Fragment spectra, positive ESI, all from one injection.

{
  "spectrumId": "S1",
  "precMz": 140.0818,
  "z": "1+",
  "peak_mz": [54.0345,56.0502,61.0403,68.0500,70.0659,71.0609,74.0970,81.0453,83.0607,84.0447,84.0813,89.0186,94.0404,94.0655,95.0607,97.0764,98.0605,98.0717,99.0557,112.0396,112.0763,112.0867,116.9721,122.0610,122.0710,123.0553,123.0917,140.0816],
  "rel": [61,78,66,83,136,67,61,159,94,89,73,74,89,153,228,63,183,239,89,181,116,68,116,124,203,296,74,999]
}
The ion is C6H10N3O+. Eluted at 1.8 min.
Assigned peaks: 54.0345 = C3H4N+ (loss of C3H6N2O); 56.0502 = C3H6N+ (loss of C3H4N2O); 68.0500 = C4H6N+ (loss of C2H4N2O); 70.0659 = C4H8N+ (loss of C2H2N2O); 71.0609 = C3H7N2+ (loss of C3H3NO); 81.0453 = C4H5N2+ (loss of C2H5NO); 83.0607 = C4H7N2+ (loss of C2H3NO); 84.0447 = C4H6NO+ (loss of C2H4N2); 84.0813 = C5H10N+ (loss of CN2O); 94.0404 = C4H4N3+ (loss of C2H6O); 95.0607 = C5H7N2+ (loss of CH3NO); 97.0764 = C5H9N2+ (loss of HNCO); 98.0605 = C5H8NO+ (loss of CH2N2); 98.0717 = C4H8N3+ (loss of C2H2O); 99.0557 = C4H7N2O+ (loss of C2H3N); 112.0867 = C5H10N3+ (loss of CO); 122.0710 = C6H8N3+ (loss of H2O); 123.0553 = C6H7N2O+ (loss of NH3); 140.0816 = C6H10N3O+ precursor

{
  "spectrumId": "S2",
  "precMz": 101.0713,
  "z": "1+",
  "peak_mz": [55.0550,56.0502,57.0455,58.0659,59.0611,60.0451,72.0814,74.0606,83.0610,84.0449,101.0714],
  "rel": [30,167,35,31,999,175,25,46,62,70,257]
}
The ion is C4H9N2O+. Eluted at 1.8 min.
Assigned peaks: 56.0502 = C3H6N+ (loss of CH3NO); 59.0611 = C2H7N2+ (loss of C2H2O); 60.0451 = C2H6NO+ (loss of C2H3N); 74.0606 = C3H8NO+ (loss of HCN); 83.0610 = C4H7N2+ (loss of H2O); 84.0449 = C4H6NO+ (loss of NH3); 101.0714 = C4H9N2O+ precursor

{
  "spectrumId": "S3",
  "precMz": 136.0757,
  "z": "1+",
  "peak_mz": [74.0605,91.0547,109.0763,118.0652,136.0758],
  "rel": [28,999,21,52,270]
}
The ion is C8H10NO+. Likely class: Benzene and substituted derivatives. Eluted at 1.8 min.
Assigned peaks: 91.0547 = C7H7+ (loss of CH3NO); 118.0652 = C8H8N+ (loss of H2O); 136.0758 = C8H10NO+ precursor

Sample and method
Acquired on: Q Exactive Plus
Preparation in this study: Compound spotted (50 uL, 10 uM), swabbed, extracted immediately in 50% ethanol; LC-MS on Q Exactive Plus, positive mode.
Method: positive mode, Q Exactive Plus
Material: carnitine standard
Run type: standard
Title: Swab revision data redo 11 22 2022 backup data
